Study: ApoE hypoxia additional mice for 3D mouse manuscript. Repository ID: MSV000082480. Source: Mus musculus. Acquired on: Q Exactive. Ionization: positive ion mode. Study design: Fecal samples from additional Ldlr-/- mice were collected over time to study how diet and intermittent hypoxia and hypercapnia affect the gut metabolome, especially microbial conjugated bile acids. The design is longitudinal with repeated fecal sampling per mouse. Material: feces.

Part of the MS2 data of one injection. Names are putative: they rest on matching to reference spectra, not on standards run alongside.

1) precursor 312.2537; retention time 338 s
INTENSE (>30%) | 140.1441 [C9H18N+], 198.1499 [C11H20NO2+], 70.0656 [C4H8N+], 81.0702 [C6H9+], 312.2541 [precursor], 62.0606 [C2H8NO+], 95.0858 [C7H11+]
MODERATE (10-30%) | 57.0704 [C4H9+], 71.0860 [C5H11+], 252.2326 [C16H30NO+ (C2H4O2 lost)], 180.1389 [C11H18NO+], 67.0547 [C5H7+], 84.0447 [C4H6NO+], 168.1751 [C11H22N+]
Interpretation: Tentative composition C18H34NO3+.

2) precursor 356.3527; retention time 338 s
INTENSE (>30%) | 86.0967 [C5H12N+], 132.1025 [C6H14NO2+], 338.3423 [C22H44NO+ (H2O lost)]
MODERATE (10-30%) | 83.0858 [C6H11+], 95.0857 [C7H11+], 69.0703 [C5H9+], 72.0812 [C4H10N+], 57.0704 [C4H9+], 97.1014 [C7H13+], 81.0702 [C6H9+], 71.0859 [C5H11+], 135.1174 [C10H15+], 109.1016 [C8H13+], 321.3157 [C22H41O+ (H2O + NH3 lost)]
Interpretation: Ion C22H46NO2+, likely [M+H]+ of C22H45NO2; structure open.

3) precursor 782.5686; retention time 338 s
INTENSE (>30%) | 184.0739
MODERATE (10-30%) | 146.9822 [C2H5NaO4P+], 86.0966 [C5H12N+]
FAINT (<10%) | 125.0002, 60.0812, 185.0773, 95.0856
Interpretation: Composition C42H82NNaO8P+; not identified further. Class: Glycerophospholipids.

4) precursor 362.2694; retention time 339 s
INTENSE (>30%) | 179.1436 [C12H19O+], 362.2697 [precursor], 81.0702 [C6H9+], 123.0809 [C8H11O+]
MODERATE (10-30%) | 149.1330 [C11H17+], 109.1016 [C8H13+], 107.0859 [C8H11+], 95.0857 [C7H11+], 93.0701 [C7H9+], 119.0860 [C9H11+], 69.0703 [C5H9+], 121.1017 [C9H13+], 67.0547 [C5H7+], 105.0702 [C8H9+]
Interpretation: Composition C22H36NO3+; not identified further.

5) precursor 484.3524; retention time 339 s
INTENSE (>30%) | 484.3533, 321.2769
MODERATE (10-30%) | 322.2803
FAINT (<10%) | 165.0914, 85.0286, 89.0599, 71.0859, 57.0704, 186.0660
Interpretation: Unassigned.

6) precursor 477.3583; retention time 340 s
INTENSE (>30%) | 165.0915 [C10H13O2+], 81.0702 [C6H9+], 95.0857 [C7H11+], 109.1016 [C8H13+], 123.1173 [C9H15+], 107.0859 [C8H11+], 135.1174 [C10H15+], 69.0703 [C5H9+], 121.1017 [C9H13+]
MODERATE (10-30%) | 149.1329 [C11H17+], 93.0701 [C7H9+], 203.1077 [C13H15O2+], 83.0858 [C6H11+], 137.1331 [C10H17+]
Interpretation: Ion C29H49O5+, likely [M+H]+ of C29H48O5; structure open. Class: Prenol lipids.
Structure candidates for C29H48O5 [M+H]+, most likely first: 18% CC1=C(C)C(=O)C(CCC(C)(O)CCCC(C)CCCC(C)CCCC(C)C(=O)O)=C(C)C1=O; 82% something else

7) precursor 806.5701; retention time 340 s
INTENSE (>30%) | 184.0741 [C5H15NO4P+]
MODERATE (10-30%) | 86.0966 [C5H12N+], 146.9823
FAINT (<10%) | 125.0003 [C2H6O4P+], 185.0774, 60.0813, 109.1015
Interpretation: [M+H]+ of PC 38:6, C46H80NO8P.

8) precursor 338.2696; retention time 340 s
INTENSE (>30%) | 338.2695 [precursor], 70.0655 [C4H8N+], 81.0702 [C6H9+], 95.0857 [C7H11+], 198.1497 [C11H20NO2+], 166.1595 [C11H20N+], 140.1440 [C9H18N+], 67.0547 [C5H7+], 93.0701 [C7H9+], 126.1283 [C8H16N+]
MODERATE (10-30%) | 121.1017 [C9H13+], 238.1805 [C14H24NO2+], 58.0293 [C2H4NO+], 69.0703 [C5H9+]
Interpretation: Composition C20H36NO3+; not identified further.

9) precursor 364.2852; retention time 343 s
INTENSE (>30%) | 89.0599, 364.2854 [precursor], 151.0970, 81.0702 [C6H9+], 70.0656 [C4H8N+], 126.1283 [C8H16N+]
MODERATE (10-30%) | 94.0654 [C6H8N+], 71.0859 [C5H11+], 57.0704 [C4H9+], 93.0701 [C7H9+], 67.0547 [C5H7+], 133.0866, 95.0857 [C7H11+], 58.0293 [C2H4NO+]
Interpretation: Composition C22H38NO3+; not identified further.

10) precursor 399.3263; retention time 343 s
INTENSE (>30%) | 85.0287 [C4H5O2+]
MODERATE (10-30%) | 109.1016 [C8H13+], 399.3269 [precursor], 60.0813, 95.0858 [C7H11+], 81.0702 [C6H9+], 97.0651 [C6H9O+], 109.0652 [C7H9O+]
FAINT (<10%) | 127.1123 [C8H15O+], 183.1388 [C11H19O2+], 69.0703 [C5H9+], 147.1174 [C11H15+], 135.1174 [C10H15+], 107.0859 [C8H11+]
Interpretation: Composition C27H43O2+; not identified further. Class: Steroids and steroid derivatives.

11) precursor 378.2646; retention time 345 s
INTENSE (>30%) | 378.2645 [precursor], 86.0967 [C5H12N+]
MODERATE (10-30%) | 81.0702 [C6H9+], 95.0858 [C7H11+], 67.0546 [C5H7+], 93.0701 [C7H9+], 79.0546 [C6H7+], 57.0704 [C4H9+], 107.0859 [C8H11+], 69.0703 [C5H9+], 71.0860 [C5H11+], 110.0604 [C6H8NO+], 91.0543 [C7H7+], 105.0701 [C8H9+]
Interpretation: Composition C22H36NO4+; not identified further.

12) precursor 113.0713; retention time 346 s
INTENSE (>30%) | 83.0607 [C4H7N2+ (CH2O lost)], 113.0713 [precursor]
MODERATE (10-30%) | 96.0446 [C5H6NO+ (NH3 lost)], 70.0656 [C4H8N+ (HNCO lost)], 59.0610 [C2H7N2+ (C3H2O lost)], 72.0812, 96.0812, 86.0715, 68.0499 [C4H6N+ (CH3NO lost)], 72.0448 [C3H6NO+ (C2H3N lost)]
FAINT (<10%) | 83.0857, 54.0344 [C3H4N+ (C2H5NO lost)], 95.0606 [C5H7N2+ (H2O lost)], 55.0548 [C4H7+ (CH2N2O lost)]
Interpretation: Composition C5H9N2O+; not identified further.

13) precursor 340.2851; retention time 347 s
INTENSE (>30%) | 168.1751 [C11H22N+], 198.1498 [C11H20NO2+], 70.0655 [C4H8N+], 340.2852 [precursor], 226.1805 [C13H24NO2+], 140.1440 [C9H18N+]
MODERATE (10-30%) | 81.0702 [C6H9+], 95.0857 [C7H11+], 84.0446 [C4H6NO+], 180.1388 [C11H18NO+], 58.0293 [C2H4NO+], 208.1703 [C13H22NO+], 67.0546 [C5H7+], 169.1784
Interpretation: Composition C20H38NO3+; not identified further.

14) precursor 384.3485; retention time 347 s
INTENSE (>30%) | 338.3423 [C22H44NO+ (CH2O2 lost)], 83.0858 [C6H11+], 86.0967 [C5H12N+], 97.1015 [C7H13+], 69.0703 [C5H9+], 95.0857 [C7H11+], 57.0704 [C4H9+]
MODERATE (10-30%) | 321.3157 [C22H41O+ (CH5NO2 lost)], 81.0702 [C6H9+], 132.1025 [C6H14NO2+], 339.3457, 303.3051 [C22H39+ (CH7NO3 lost)], 71.0859 [C5H11+], 135.1174 [C10H15+]
Interpretation: Ion C23H46NO3+, likely [M+H]+ of C23H45NO3; structure open. Class: Carboxylic acids and derivatives.
Structure candidates for C23H45NO3 [M+H]+, most likely first: 6% 2-(heptadecanoylamino)-4-methylpentanoic acid, CCCCCCCCCCCCCCCCC(=O)NC(CC(C)C)C(=O)O (in silico); 5% N-Stearoyl valine, CCCCCCCCCCCCCCCCCC(=O)NC(C(=O)O)C(C)C; 3% 23-amino-23-oxotricosanoic acid, NC(=O)CCCCCCCCCCCCCCCCCCCCCC(=O)O; 86% something else

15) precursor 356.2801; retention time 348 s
INTENSE (>30%) | 338.2696 [C20H36NO3+ (H2O lost)], 310.2747 [C19H36NO2+ (CH2O2 lost)], 74.0240 [C2H4NO2+], 292.2640 [C19H34NO+ (CH2O2 + H2O lost)], 81.0702 [C6H9+]
MODERATE (10-30%) | 95.0857 [C7H11+], 339.2731, 69.0703 [C5H9+], 320.2588 [C20H34NO2+ (2 H2O lost)], 83.0858 [C6H11+], 67.0547 [C5H7+], 109.1016 [C8H13+], 262.2535 [C18H32N+ (C2H6O4 lost)], 290.2483 [C19H32NO+ (CH6O3 lost)]
Interpretation: Ion C20H38NO4+, likely [M+H]+ of C20H37NO4; structure open.

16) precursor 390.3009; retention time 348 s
INTENSE (>30%) | 165.0915 [C10H13O2+], 390.3010 [precursor], 84.0810 [C5H10N+], 166.0947
MODERATE (10-30%) | 81.0702 [C6H9+], 332.2590 [C21H34NO2+ (C3H6O lost)], 93.0700 [C7H9+], 95.0858 [C7H11+], 168.1022 [C9H14NO2+], 67.0546 [C5H7+], 58.0293 [C2H4NO+], 109.1016 [C8H13+], 105.0702 [C8H9+], 70.0655 [C4H8N+]
Interpretation: Composition C24H40NO3+; not identified further.

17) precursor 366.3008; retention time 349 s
INTENSE (>30%) | 366.3010 [precursor], 70.0655 [C4H8N+], 349.2744 [C22H37O3+ (NH3 lost)], 81.0701 [C6H9+], 126.1283 [C8H16N+], 95.0858 [C7H11+], 109.1015 [C8H13+], 67.0547 [C5H7+], 69.0703 [C5H9+], 266.2120 [C16H28NO2+], 198.1499 [C11H20NO2+]
MODERATE (10-30%) | 93.0700 [C7H9+], 121.1016 [C9H13+], 58.0293 [C2H4NO+]
Interpretation: Composition C22H40NO3+; not identified further.

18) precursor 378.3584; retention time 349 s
INTENSE (>30%) | 89.0599, 151.0970 [C6H15O4+], 71.0859 [C5H11+]
MODERATE (10-30%) | 57.0705 [C4H9+], 133.0865, 85.1014 [C6H13+]
FAINT (<10%) | 101.0600 [C5H9O2+], 95.0857 [C7H11+], 81.0702 [C6H9+], 67.0547 [C5H7+], 361.3316 [C21H45O4+ (NH3 lost)], 97.1014 [C7H13+], 83.0858 [C6H11+], 106.0655
Interpretation: Ion C21H48NO4+, likely [M+NH4]+ of C21H44O4; structure open. Class: Organooxygen compounds.
Structure candidates for C21H44O4 [M+NH4]+, most likely first: 48% 2-[2-(2-pentadecoxyethoxy)ethoxy]ethanol, CCCCCCCCCCCCCCCOCCOCCOCCO; 52% something else

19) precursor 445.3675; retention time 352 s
INTENSE (>30%) | 165.0914 [C10H13O2+], 428.3653 [C29H48O2+•]
MODERATE (10-30%) | 164.0835 [C10H12O2+•], 205.1228 [C13H17O2+], 69.0702 [C5H9+], 429.3686
FAINT (<10%) | 166.0945, 83.0857 [C6H11+], 203.1075 [C13H15O2+], 149.0964 [C10H13O+], 191.1072 [C12H15O2+], 177.0915 [C11H13O2+], 97.1013 [C7H13+], 81.0701 [C6H9+]
Interpretation: Ion C29H49O3+, likely [M+H]+ of C29H48O3; structure open. Class: Prenol lipids.
Structure candidates for C29H48O3 [M+H]+, most likely first: 17% Cc1c(C)c2c(c(C)c1O)CC(=O)C(C)(CCCC(C)CCCC(C)CCCC(C)C)O2; 6% Cc1c(C)c2c(c(C)c1O)CCC(C)(CCCC(C)CCCC(C)CCCC1(C)CO1)O2 (in silico); 77% something else

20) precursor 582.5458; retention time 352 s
INTENSE (>30%) | 264.2690 [C18H34N+]
MODERATE (10-30%) | 282.2795 [C18H36NO+], 60.0449 [C2H6NO+], 252.2689 [C17H34N+], 265.2723, 566.5513, 292.3002 [C20H38N+]
FAINT (<10%) | 300.2899 [C18H38NO2+], 95.0857 [C7H11+], 82.0654 [C5H8N+], 81.0701 [C6H9+], 57.0704 [C4H9+], 236.2376 [C16H30N+], 546.5269 [C36H68NO2+ (2 H2O lost)]
Interpretation: [M+H]+ of Cer 36:1;O3, C36H71NO4.

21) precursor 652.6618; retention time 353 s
INTENSE (>30%) | 60.0449 [C2H6NO+], 284.2952 [C18H38NO+], 634.6505 [C42H84NO2+ (H2O lost)], 266.2852 [C18H36N+], 264.2690 [C18H34N+], 95.0857 [C7H11+], 81.0702 [C6H9+], 368.3893 [C24H50NO+], 635.6550, 57.0704 [C4H9+], 70.0655 [C4H8N+], 83.0858 [C6H11+], 71.0859 [C5H11+], 282.2798 [C18H36NO+]
Interpretation: [M+H]+ of Cer 42:0;O2, C42H85NO3.

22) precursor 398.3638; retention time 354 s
INTENSE (>30%) | 86.0966 [C5H12N+], 85.0286, 132.1025 [C6H14NO2+]
MODERATE (10-30%) | 60.0813
FAINT (<10%) | 57.0704, 69.0703, 87.1000, 95.0858 [C7H11+], 71.0859, 83.0859 [C6H11+], 109.1015 [C8H13+], 81.0702 [C6H9+], 341.2694, 199.0741
Interpretation: C24H47NO3, [M+H]+: CCCCCCCCCCCCCCCCCC(=O)NC(CC(C)C)C(=O)O or an isomer (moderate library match). Chain, branch and double-bond positions are not determined.

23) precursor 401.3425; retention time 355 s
INTENSE (>30%) | 85.0287 [C4H5O2+], 401.3435 [precursor]
MODERATE (10-30%) | 95.0857 [C7H11+], 384.3303, 81.0702 [C6H9+], 86.0320, 383.3319 [C27H43O+ (H2O lost)], 109.1017 [C8H13+], 69.0703 [C5H9+], 97.0650 [C6H9O+], 149.0965 [C10H13O+]
FAINT (<10%) | 83.0857 [C6H11+], 57.0704 [C4H9+], 137.0604 [C8H9O2+]
Interpretation: Composition C27H45O2+; not identified further. Class: Steroids and steroid derivatives.

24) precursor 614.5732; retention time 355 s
INTENSE (>30%) | 60.0449 [C2H6NO+], 282.2797 [C18H36NO+], 264.2691 [C18H34N+], 596.5623 [C37H74NO4+ (H2O lost)]
MODERATE (10-30%) | 300.2901 [C18H38NO2+], 283.2833, 597.5659, 71.0859 [C5H11+], 95.0858 [C7H11+], 57.0705 [C4H9+], 83.0857 [C6H11+], 81.0702 [C6H9+], 59.0497 [C3H7O+], 265.2531 [C18H33O+]
Interpretation: Composition C37H76NO5+; not identified further. Class: Sphingolipids.

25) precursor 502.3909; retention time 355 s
INTENSE (>30%) | 180.1025 [C10H14NO2+]
MODERATE (10-30%) | 138.0920 [C8H12NO+], 165.0916 [C10H13O2+], 442.3690 [C29H48NO2+ (C2H4O2 lost)], 181.1058, 69.0703 [C5H9+]
FAINT (<10%) | 164.0710 [C9H10NO2+], 95.0857 [C7H11+], 361.1935, 484.3809 [C31H50NO3+ (H2O lost)], 139.0760 [C8H11O2+], 81.0702 [C6H9+], 83.0858 [C6H11+], 109.1017 [C8H13+]
Interpretation: Tentative composition C31H52NO4+.

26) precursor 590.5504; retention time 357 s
INTENSE (>30%) | 264.2692 [C18H34N+]
MODERATE (10-30%) | 265.2726, 282.2797 [C18H36NO+]
FAINT (<10%) | 252.2692 [C17H34N+], 82.0654 [C5H8N+], 301.1553, 59.0497, 95.0858, 81.0702, 343.1660, 180.1025, 572.5412, 57.0704, 71.0859
Interpretation: [M+H]+ of Cer 18:1;O2/20:2, C38H71NO3 (rule-based lipid annotation).

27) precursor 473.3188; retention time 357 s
INTENSE (>30%) | 361.1935 [C21H30O3P+], 305.1307 [C17H22O3P+], 417.2561 [C25H38O3P+ (C4H8 lost)]
MODERATE (10-30%) | 249.0680 [C13H14O3P+], 362.1968, 306.1340
FAINT (<10%) | 57.0704 [C4H9+], 418.2595, 473.3188 [precursor], 258.1857, 250.0714
Interpretation: Ion C29H46O3P+, likely [M+H]+ of C29H45O3P; structure open.
Structure candidates for C29H45O3P [M+H]+, most likely first: 25% CC(C)(C)c1ccc(OP(C)(=O)Oc2ccc(C(C)(C)C)cc2C(C)(C)C)c(C(C)(C)C)c1; 14% bis(2,4-ditert-butylphenyl) methyl phosphite, COP(Oc1ccc(C(C)(C)C)cc1C(C)(C)C)Oc1ccc(C(C)(C)C)cc1C(C)(C)C; 11% Cc1cc(C(C)(C)C)c(OP(O)Oc2ccc(C(C)(C)C)cc2C(C)(C)C)c(C(C)(C)C)c1; 50% something else

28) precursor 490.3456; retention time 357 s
INTENSE (>30%) | 361.1935 [C21H30O3P+], 417.2562 [C25H38O3P+ (C4H11N lost)], 305.1307 [C17H22O3P+]
MODERATE (10-30%) | 473.3189 [C29H46O3P+ (NH3 lost)], 362.1970, 418.2595, 249.0682 [C13H14O3P+]
FAINT (<10%) | 474.3222, 57.0705 [C4H9+], 363.1728, 306.1344, 252.2692 [C17H34N+], 307.1101, 378.1917
Interpretation: Composition C29H49NO3P+; not identified further. This ion alone may not settle the call.

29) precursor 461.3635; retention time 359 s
INTENSE (>30%) | 165.0915 [C10H13O2+], 69.0703 [C5H9+], 81.0702 [C6H9+]
MODERATE (10-30%) | 95.0857 [C7H11+], 83.0858 [C6H11+], 109.1016 [C8H13+], 97.1015 [C7H13+], 57.0705 [C4H9+], 139.0760 [C8H11O2+], 444.3604 [C29H48O3+•], 164.0837 [C10H12O2+•], 123.1173 [C9H15+], 205.1230 [C13H17O2+], 71.0860 [C5H11+]
Interpretation: Composition C29H49O4+; not identified further. Class: Prenol lipids.

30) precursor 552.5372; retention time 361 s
INTENSE (>30%) | 250.2533 [C17H32N+], 264.2690 [C18H34N+]
MODERATE (10-30%) | 278.2846 [C19H36N+], 251.2567, 265.2724, 238.2533 [C16H32N+], 82.0654 [C5H8N+]
FAINT (<10%) | 268.2639 [C17H34NO+], 292.3002 [C20H38N+], 282.2795 [C18H36NO+], 252.2691 [C17H34N+], 279.2880, 184.0741, 95.0857 [C7H11+]
Interpretation: Lipid: Cer 35:1;O2 (C35H69NO3, [M+H]+).
